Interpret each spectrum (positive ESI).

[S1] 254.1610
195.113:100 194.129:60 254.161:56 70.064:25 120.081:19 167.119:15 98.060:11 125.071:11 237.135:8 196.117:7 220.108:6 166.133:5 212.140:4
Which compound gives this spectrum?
Composition C11H20N5O2+; not identified further. Class: Carboxylic acids and derivatives. Confidence 1.00. Observed at 3.2 min.
Peaks: 70.064 = C4H8N+; 98.060 = C5H8NO+; 120.081 = C8H10N+; 125.071 = C6H9N2O+; 166.133 = C9H16N3+ (loss of C2H4N2O2); 167.119 = C9H15N2O+ (loss of C2H5N3O); 194.129 = C10H16N3O+ (loss of CH4N2O); 195.113 = C10H15N2O2+ (loss of CH5N3); 237.135 = C11H17N4O2+ (loss of NH3); 254.161 = C11H20N5O2+ precursor

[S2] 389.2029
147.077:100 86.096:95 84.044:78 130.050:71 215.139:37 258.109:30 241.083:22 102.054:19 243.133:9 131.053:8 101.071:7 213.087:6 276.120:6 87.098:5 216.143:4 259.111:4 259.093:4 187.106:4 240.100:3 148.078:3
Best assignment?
Likely formula C16H28N4O7 ([M+H]+, ion C16H29N4O7+). Confidence 0.99. Observed at 3.3 min.
Ranked candidates for C16H28N4O7 [M+H]+: Leu-Glu-Gln, CC(C)CC(N)C(=O)NC(CCC(=O)O)C(=O)NC(CCC(N)=O)C(=O)O: 0.09; Ile-Glu-Gln, CCC(C)C(N)C(=O)NC(CCC(=O)O)C(=O)NC(CCC(N)=O)C(=O)O: 0.06; other: 0.85
Peaks: 84.044 = C4H6NO+; 86.096 = C5H12N+; 101.071 = C4H9N2O+; 102.054 = C4H8NO2+; 130.050 = C5H8NO3+; 147.077 = C5H11N2O3+; 213.087 = C9H13N2O4+; 215.139 = C10H19N2O3+; 241.083 = C10H13N2O5+; 258.109 = C10H16N3O5+; 276.120 = C10H18N3O6+

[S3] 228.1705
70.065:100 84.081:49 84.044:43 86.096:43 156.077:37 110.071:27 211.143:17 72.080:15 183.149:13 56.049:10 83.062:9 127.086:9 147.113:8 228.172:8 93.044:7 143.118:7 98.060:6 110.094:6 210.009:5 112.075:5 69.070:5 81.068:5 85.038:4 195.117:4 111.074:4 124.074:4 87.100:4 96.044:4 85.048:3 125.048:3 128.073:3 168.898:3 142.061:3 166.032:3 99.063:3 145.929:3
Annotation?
Ion formula probably C11H22N3O2+. Confidence 0.88. Observed at 3.4 min.
Peaks: 56.049 = C3H6N+; 69.070 = C5H9+; 70.065 = C4H8N+; 84.044 = C4H6NO+; 84.081 = C5H10N+; 86.096 = C5H12N+; 98.060 = C5H8NO+; 110.071 = C5H8N3+; 127.086 = C6H11N2O+; 143.118 = C7H15N2O+ (loss of C4H7NO); 147.113 = C6H15N2O2+ (loss of C5H7N); 156.077 = C6H10N3O2+ (loss of C5H12); 183.149 = C10H19N2O+ (loss of CH3NO); 228.172 = C11H22N3O2+ precursor

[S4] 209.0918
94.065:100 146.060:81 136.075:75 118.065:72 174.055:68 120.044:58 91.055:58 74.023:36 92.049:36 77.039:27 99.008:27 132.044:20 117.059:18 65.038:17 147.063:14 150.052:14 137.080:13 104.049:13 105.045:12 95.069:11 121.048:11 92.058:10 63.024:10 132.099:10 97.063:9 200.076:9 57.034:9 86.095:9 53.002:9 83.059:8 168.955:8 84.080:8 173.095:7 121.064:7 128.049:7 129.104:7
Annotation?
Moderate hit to Kynurenine, Nc1ccccc1C(=O)CC(N)C(=O)O; C10H12N2O3 as [M+H]+. The formula is firmer than the structure. Belongs to Organic oxygen compounds > Organooxygen compounds. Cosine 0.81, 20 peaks. Observed at 3.4 min.
Peaks: 53.002 = C3HO+; 65.038 = C5H5+; 74.023 = C2H4NO2+; 77.039 = C6H5+; 91.055 = C7H7+; 92.049 = C6H6N+; 94.065 = C6H8N+; 99.008 = C4H3O3+; 104.049 = C7H6N+; 118.065 = C8H8N+ (loss of C2H5NO3); 128.049 = C9H6N+ (loss of CH7NO3); 132.044 = C8H6NO+ (loss of C2H7NO2); 136.075 = C8H10NO+ (loss of C2H3NO2); 146.060 = C9H8NO+ (loss of CH5NO2); 174.055 = C10H8NO2+ (loss of H2O + NH3)

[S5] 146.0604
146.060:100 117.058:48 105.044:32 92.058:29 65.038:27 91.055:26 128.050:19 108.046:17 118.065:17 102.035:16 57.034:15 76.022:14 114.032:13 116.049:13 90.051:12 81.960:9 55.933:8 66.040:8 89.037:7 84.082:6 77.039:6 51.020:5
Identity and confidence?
Composition C9H8NO+; not identified further. May be an in-source fragment. Confidence 1.00. Observed at 3.5 min.
Peaks: 57.034 = C3H5O+ (loss of C6H3N); 65.038 = C5H5+ (loss of C4H3NO); 77.039 = C6H5+ (loss of C3H3NO); 91.055 = C7H7+ (loss of C2HNO); 102.035 = C7H4N+ (loss of C2H4O); 116.049 = C8H6N+ (loss of CH2O); 117.058 = C8H7N+•; 118.065 = C8H8N+ (loss of CO); 128.050 = C9H6N+ (loss of H2O); 146.060 = C9H8NO+ precursor

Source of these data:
Source: Pseudomonas aeruginosa
MS platform: timsTOF Pro
Medium: LB medium
Method: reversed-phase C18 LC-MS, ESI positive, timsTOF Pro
Strain: isolate Psae1837
Material: bacterial cell pellet
Time: grown to OD600 about 2
Extract: methanol
Project: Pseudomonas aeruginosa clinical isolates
Keywords: Pseudomonas aeruginosa
Repository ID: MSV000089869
